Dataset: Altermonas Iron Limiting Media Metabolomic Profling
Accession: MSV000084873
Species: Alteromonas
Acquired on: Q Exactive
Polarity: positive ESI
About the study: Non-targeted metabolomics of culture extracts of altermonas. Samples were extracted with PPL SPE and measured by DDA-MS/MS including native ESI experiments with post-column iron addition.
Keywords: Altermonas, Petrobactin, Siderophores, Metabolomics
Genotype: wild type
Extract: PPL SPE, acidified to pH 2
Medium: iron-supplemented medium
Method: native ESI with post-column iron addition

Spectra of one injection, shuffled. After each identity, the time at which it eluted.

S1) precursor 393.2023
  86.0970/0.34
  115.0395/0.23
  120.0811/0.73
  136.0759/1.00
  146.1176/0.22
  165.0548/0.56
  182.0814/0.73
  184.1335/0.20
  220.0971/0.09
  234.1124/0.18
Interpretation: Ion C20H29N2O6+, likely [M+H]+ of C20H28N2O6; structure open. Likely class: Carboxylic acids and derivatives. Retention 5.3 min.
Assigned peaks: 234.1124: C13H16NO3+; 220.0971: C12H14NO3+; 184.1335: C10H18NO2+; 182.0814: C9H12NO3+; 165.0548: C9H9O3+; 146.1176: C7H16NO2+; 136.0759: C8H10NO+; 120.0811: C8H10N+; 115.0395: C5H7O3+; 86.0970: C5H12N+

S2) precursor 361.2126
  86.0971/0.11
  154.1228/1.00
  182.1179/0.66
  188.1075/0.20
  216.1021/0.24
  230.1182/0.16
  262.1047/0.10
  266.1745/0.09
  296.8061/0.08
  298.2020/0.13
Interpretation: Ion C20H29N2O4+, likely [M+H]+ of C20H28N2O4; structure open. Retention 5.7 min.
Assigned peaks: 266.1745: C15H24NO3+; 230.1182: C14H16NO2+; 216.1021: C13H14NO2+; 188.1075: C12H14NO+; 182.1179: C10H16NO2+; 154.1228: C9H16NO+; 86.0971: C5H12N+

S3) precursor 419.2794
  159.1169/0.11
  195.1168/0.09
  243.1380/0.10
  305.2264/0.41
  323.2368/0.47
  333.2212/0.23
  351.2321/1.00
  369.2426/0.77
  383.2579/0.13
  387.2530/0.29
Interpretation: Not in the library, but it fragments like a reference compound (CC(C)C(C)OC(=O)CCC(C)C1CCC2C3C(=O)CC4CC(O)CCC4(C)C3CC(=O)C12C) offset by -56.0626 = -C4H8. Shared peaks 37, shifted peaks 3. That gives C25H38O5 ([M+H]+). Retention 6.1 min.
Assigned peaks: 387.2530: C24H35O4+; 383.2579: C25H35O3+; 369.2426: C24H33O3+; 351.2321: C24H31O2+; 333.2212: C24H29O+; 323.2368: C23H31O+; 305.2264: C23H29+; 243.1380: C16H19O2+; 195.1168: C15H15+; 159.1169: C12H15+

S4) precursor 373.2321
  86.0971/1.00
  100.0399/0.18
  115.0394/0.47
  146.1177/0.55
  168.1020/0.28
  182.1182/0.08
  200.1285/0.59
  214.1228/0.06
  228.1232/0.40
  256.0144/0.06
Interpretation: Ion C18H33N2O6+, likely [M+H]+ of C18H32N2O6; structure open. Likely class: Carboxylic acids and derivatives. Retention 5.7 min.
Assigned peaks: 228.1232: C11H18NO4+; 200.1285: C10H18NO3+; 182.1182: C10H16NO2+; 168.1020: C9H14NO2+; 146.1177: C7H16NO2+; 115.0394: C5H7O3+; 100.0399: C4H6NO2+; 86.0971: C5H12N+

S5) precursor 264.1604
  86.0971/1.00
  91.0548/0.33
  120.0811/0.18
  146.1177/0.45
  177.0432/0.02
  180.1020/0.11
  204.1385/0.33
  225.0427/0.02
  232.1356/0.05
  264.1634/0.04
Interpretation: Ion C15H22NO3+, likely [M+H]+ of C15H21NO3; structure open. Likely class: Carboxylic acids and derivatives. Retention 5.9 min.
Assigned peaks: 204.1385: C13H18NO+; 180.1020: C10H14NO2+; 146.1177: C7H16NO2+; 120.0811: C8H10N+; 91.0548: C7H7+; 86.0971: C5H12N+

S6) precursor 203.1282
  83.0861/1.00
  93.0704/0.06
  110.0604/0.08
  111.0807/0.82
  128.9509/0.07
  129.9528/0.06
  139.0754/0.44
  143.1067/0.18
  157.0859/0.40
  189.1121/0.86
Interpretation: Ion C10H19O4+, likely [M+H]+ of C10H18O4; structure open. Likely class: Fatty Acyls. Retention 5.7 min.
Assigned peaks: 189.1121: C9H17O4+; 157.0859: C8H13O3+; 143.1067: C8H15O2+; 139.0754: C8H11O2+; 111.0807: C7H11O+; 93.0704: C7H9+; 83.0861: C6H11+
Ranked candidates for C10H18O4 [M+H]+: 8-ethoxy-8-oxooctanoic acid, CCOC(=O)CCCCCCC(=O)O, p=18%; Dimethyl suberate, COC(=O)CCCCCCC(=O)OC, p=13%; Sebacic acid, O=C(O)CCCCCCCCC(=O)O, p=9%; COC(=O)CCCCCCCC(=O)O, p=8%; none of these, p=52%

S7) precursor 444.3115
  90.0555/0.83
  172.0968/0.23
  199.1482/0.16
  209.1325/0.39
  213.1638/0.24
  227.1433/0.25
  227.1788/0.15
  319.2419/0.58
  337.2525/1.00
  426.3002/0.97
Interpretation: Ion formula C27H42NO4+; adduct and structure open. Likely class: Steroids and steroid derivatives. Retention 5.7 min.
Assigned peaks: 426.3002: C27H40NO3+; 337.2525: C24H33O+; 319.2419: C24H31+; 227.1788: C17H23+; 227.1433: C16H19O+; 213.1638: C16H21+; 209.1325: C16H17+; 199.1482: C15H19+; 172.0968: C8H14NO3+; 90.0555: C3H8NO2+

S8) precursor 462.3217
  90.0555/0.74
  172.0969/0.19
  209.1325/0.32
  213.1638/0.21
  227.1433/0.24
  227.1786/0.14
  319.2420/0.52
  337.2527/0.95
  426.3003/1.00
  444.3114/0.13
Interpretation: Neutral formula C27H45NO6 ([M+H-H2O]+); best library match Ala-CA, SMILES O=C(CCC(C)C1CCC2C3C(O)CC4CC(O)CCC4(C)C3CC(O)C12C)NC(C)C(=O)O. Retention 5.7 min.
Assigned peaks: 444.3114: C27H42NO4+; 426.3003: C27H40NO3+; 337.2527: C24H33O+; 319.2420: C24H31+; 227.1786: C17H23+; 227.1433: C16H19O+; 213.1638: C16H21+; 209.1325: C16H17+; 172.0969: C8H14NO3+ (piece *C(C)CCC(=O)NC(C)C(=O)O); 90.0555: C3H8NO2+

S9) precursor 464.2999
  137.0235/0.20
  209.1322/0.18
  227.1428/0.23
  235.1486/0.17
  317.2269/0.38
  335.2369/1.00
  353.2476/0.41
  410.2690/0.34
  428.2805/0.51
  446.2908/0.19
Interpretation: Ion C26H42NO6+, likely [M+H]+ of C26H41NO6; structure open. Likely class: Steroids and steroid derivatives. Retention 5.2 min.
Assigned peaks: 446.2908: C26H40NO5+; 428.2805: C26H38NO4+; 410.2690: C26H36NO3+; 353.2476: C24H33O2+; 335.2369: C24H31O+; 317.2269: C24H29+; 235.1486: C18H19+; 227.1428: C16H19O+; 209.1322: C16H17+; 137.0235: C7H5O3+
Ranked candidates for C26H41NO6 [M+H]+: 7-oxo-glycodeoxycholate, CC(CCC(=O)NCC(=O)O)C1CCC2C3C(=O)CC4CC(O)CCC4(C)C3CC(O)C12C, p=50%; none of these, p=50%

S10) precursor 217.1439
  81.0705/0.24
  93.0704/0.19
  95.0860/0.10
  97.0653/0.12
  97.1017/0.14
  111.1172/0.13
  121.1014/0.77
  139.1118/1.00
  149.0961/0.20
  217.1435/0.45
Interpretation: Putatively 10-Methoxy-10-oxodecanoic acid (C11H20O4, [M+H]+): C(CCCCCC(=O)OC)CCC(=O)O Shorthand FA 10:1;O2 methyl ester. Compound class: Hydroxy acids and derivatives. Retention 5.6 min.
Assigned peaks: 217.1435: C11H21O4+ precursor; 149.0961: C10H13O+; 139.1118: C9H15O+; 121.1014: C9H13+; 111.1172: C8H15+; 97.1017: C7H13+; 97.0653: C6H9O+; 95.0860: C7H11+; 93.0704: C7H9+; 81.0705: C6H9+

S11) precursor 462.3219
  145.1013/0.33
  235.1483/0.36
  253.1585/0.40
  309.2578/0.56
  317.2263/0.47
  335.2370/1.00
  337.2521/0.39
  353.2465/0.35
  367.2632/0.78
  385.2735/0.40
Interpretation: Tentative composition C27H44NO5+. Likely class: Steroids and steroid derivatives. Retention 6.1 min.
Assigned peaks: 385.2735: C25H37O3+; 367.2632: C25H35O2+; 353.2465: C24H33O2+; 337.2521: C24H33O+; 335.2370: C24H31O+; 317.2263: C24H29+; 309.2578: C23H33+; 253.1585: C18H21O+; 235.1483: C18H19+; 145.1013: C11H13+

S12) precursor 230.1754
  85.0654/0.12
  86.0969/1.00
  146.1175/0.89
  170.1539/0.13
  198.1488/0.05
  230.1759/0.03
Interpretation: Ion C12H24NO3+, likely [M+H]+ of C12H23NO3; structure open. Likely class: Carboxylic acids and derivatives. Retention 5.5 min.
Assigned peaks: 230.1759: C12H24NO3+ precursor; 198.1488: C11H20NO2+; 170.1539: C10H20NO+; 146.1175: C7H16NO2+; 86.0969: C5H12N+; 85.0654: C5H9O+
Ranked candidates for C12H23NO3 [M+H]+: methyl 4-methyl-2-(pentanoylamino)pentanoate, CCCCC(=O)NC(CC(C)C)C(=O)OC, p=10%; none of these, p=90%

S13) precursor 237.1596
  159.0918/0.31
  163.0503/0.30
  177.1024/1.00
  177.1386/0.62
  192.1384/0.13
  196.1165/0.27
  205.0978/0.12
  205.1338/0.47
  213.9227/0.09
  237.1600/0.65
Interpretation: Ion formula C13H21N2O2+; adduct and structure open. Retention 5.3 min.
Assigned peaks: 237.1600: C13H21N2O2+ precursor; 205.1338: C12H17N2O+; 192.1384: C12H18NO+; 177.1386: C11H17N2+; 177.1024: C10H13N2O+; 159.0918: C10H11N2+

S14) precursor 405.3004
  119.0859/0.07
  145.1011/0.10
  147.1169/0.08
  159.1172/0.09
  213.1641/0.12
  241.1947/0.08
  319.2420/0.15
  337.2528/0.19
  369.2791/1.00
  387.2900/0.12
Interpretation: Ion formula C25H41O4+; adduct and structure open. Likely class: Steroids and steroid derivatives. Retention 5.9 min.
Assigned peaks: 387.2900: C25H39O3+; 369.2791: C25H37O2+; 337.2528: C24H33O+; 319.2420: C24H31+; 241.1947: C18H25+; 213.1641: C16H21+; 159.1172: C12H15+; 147.1169: C11H15+; 145.1011: C11H13+; 119.0859: C9H11+

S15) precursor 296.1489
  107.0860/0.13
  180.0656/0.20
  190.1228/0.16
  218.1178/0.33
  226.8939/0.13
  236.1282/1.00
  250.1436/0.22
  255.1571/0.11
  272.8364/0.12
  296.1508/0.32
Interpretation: Ion formula C15H22NO5+; adduct and structure open. Likely class: Carboxylic acids and derivatives. Retention 5.3 min.
Assigned peaks: 296.1508: C15H22NO5+ precursor; 250.1436: C14H20NO3+; 236.1282: C13H18NO3+; 218.1178: C13H16NO2+; 190.1228: C12H16NO+; 180.0656: C9H10NO3+; 107.0860: C8H11+

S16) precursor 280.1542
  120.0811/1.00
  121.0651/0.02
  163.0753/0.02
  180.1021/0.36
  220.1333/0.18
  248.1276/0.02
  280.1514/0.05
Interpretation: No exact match. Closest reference: 3-hydroxypentanoyl phenylalanine, CCC(O)CC(=O)NC(Cc1ccccc1)C(=O)O ([M+H]+ 266.1387), shifted by +14.0157 (+CH2). (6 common, 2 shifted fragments) Formula C15H21NO4, [M+H]+. Probably one more CH2 (methylated form or homolog); the site is not known. Retention 5.3 min.
Assigned peaks: 280.1514: C15H22NO4+ precursor; 248.1276: C14H18NO3+; 220.1333: C13H18NO2+; 180.1021: C10H14NO2+; 163.0753: C10H11O2+; 121.0651: C8H9O+; 120.0811: C8H10N+

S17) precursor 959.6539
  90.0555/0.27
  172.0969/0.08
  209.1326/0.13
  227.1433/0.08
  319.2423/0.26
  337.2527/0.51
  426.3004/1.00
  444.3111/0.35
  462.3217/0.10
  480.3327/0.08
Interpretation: Ion formula C54H91N2O12+; adduct and structure open. Likely class: Steroids and steroid derivatives. Retention 5.7 min.
Assigned peaks: 480.3327: C27H46NO6+; 462.3217: C27H44NO5+; 444.3111: C27H42NO4+; 426.3004: C27H40NO3+; 337.2527: C24H33O+; 319.2423: C24H31+; 227.1433: C16H19O+; 209.1326: C16H17+; 172.0969: C8H14NO3+; 90.0555: C3H8NO2+
Ranked candidates for C27H45NO6 [2M+H]+: Ala-CA, CC(NC(=O)CCC(C)C1CCC2C3C(O)CC4CC(O)CCC4(C)C3CC(O)C12C)C(=O)O, p=20%; Cholylsarcosine, CC(CCC(=O)N(C)CC(=O)O)C1CCC2C3C(O)CC4CC(O)CCC4(C)C3CC(O)C12C, p=5%; none of these, p=75%

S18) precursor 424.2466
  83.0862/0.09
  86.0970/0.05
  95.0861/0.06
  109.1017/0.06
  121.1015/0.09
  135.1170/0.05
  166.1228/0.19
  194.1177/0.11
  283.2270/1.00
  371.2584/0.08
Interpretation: [M+H]+ of LPE 14:1, C19H38NO7P (rule-based lipid annotation). Retention 5.9 min.
Assigned peaks: 283.2270: C17H31O3+; 194.1177: C11H16NO2+; 166.1228: C10H16NO+; 135.1170: C10H15+; 121.1015: C9H13+; 109.1017: C8H13+; 95.0861: C7H11+; 83.0862: C6H11+

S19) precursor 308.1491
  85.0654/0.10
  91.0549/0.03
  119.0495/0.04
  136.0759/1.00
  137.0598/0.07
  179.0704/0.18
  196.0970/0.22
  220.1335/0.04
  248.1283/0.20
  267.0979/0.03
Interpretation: Ion formula C16H22NO5+; adduct and structure open. Likely class: Carboxylic acids and derivatives. Retention 5.7 min.
Assigned peaks: 248.1283: C14H18NO3+; 220.1335: C13H18NO2+; 196.0970: C10H14NO3+; 179.0704: C10H11O3+; 137.0598: C8H9O2+; 136.0759: C8H10NO+; 119.0495: C8H7O+; 85.0654: C5H9O+

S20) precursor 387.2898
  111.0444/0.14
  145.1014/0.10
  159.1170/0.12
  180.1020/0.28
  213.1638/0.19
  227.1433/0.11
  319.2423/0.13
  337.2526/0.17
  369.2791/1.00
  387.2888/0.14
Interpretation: Ion formula C25H39O3+; adduct and structure open. Likely class: Steroids and steroid derivatives. Retention 5.9 min.
Assigned peaks: 387.2888: C25H39O3+ precursor; 369.2791: C25H37O2+; 337.2526: C24H33O+; 319.2423: C24H31+; 227.1433: C16H19O+; 213.1638: C16H21+; 159.1170: C12H15+; 145.1014: C11H13+; 111.0444: C6H7O2+

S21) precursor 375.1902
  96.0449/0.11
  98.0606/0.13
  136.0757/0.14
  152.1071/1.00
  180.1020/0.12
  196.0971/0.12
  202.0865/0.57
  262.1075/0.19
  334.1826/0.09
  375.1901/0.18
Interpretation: Ion formula C20H27N2O5+; adduct and structure open. Retention 5.2 min.
Assigned peaks: 375.1901: C20H27N2O5+ precursor; 262.1075: C14H16NO4+; 202.0865: C12H12NO2+; 196.0971: C10H14NO3+; 180.1020: C10H14NO2+; 152.1071: C9H14NO+; 136.0757: C8H10NO+; 98.0606: C5H8NO+; 96.0449: C5H6NO+

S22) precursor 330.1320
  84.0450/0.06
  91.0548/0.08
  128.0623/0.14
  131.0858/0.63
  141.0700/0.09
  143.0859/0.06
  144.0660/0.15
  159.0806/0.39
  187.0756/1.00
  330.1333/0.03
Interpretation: Ion C16H21NNaO5+, likely [M+Na]+ of C16H21NO5; structure open. Likely class: Carboxylic acids and derivatives. This ion alone may not settle the call. Retention 5.7 min.
Assigned peaks: 330.1333: C16H21NNaO5+ precursor; 187.0756: C12H11O2+; 159.0806: C11H11O+; 144.0660: C6H10NO3+; 143.0859: C11H11+; 141.0700: C11H9+; 131.0858: C10H11+; 128.0623: C10H8+•; 91.0548: C7H7+; 84.0450: C4H6NO+

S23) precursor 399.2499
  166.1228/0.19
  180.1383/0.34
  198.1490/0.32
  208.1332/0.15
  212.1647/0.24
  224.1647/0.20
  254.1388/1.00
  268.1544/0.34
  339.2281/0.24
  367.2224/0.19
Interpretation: Ion C20H35N2O6+, likely [M+H]+ of C20H34N2O6; structure open. Retention 5.5 min.
Assigned peaks: 367.2224: C19H31N2O5+; 339.2281: C18H31N2O4+; 268.1544: C14H22NO4+; 254.1388: C13H20NO4+; 224.1647: C13H22NO2+; 212.1647: C12H22NO2+; 208.1332: C12H18NO2+; 198.1490: C11H20NO2+; 180.1383: C11H18NO+; 166.1228: C10H16NO+
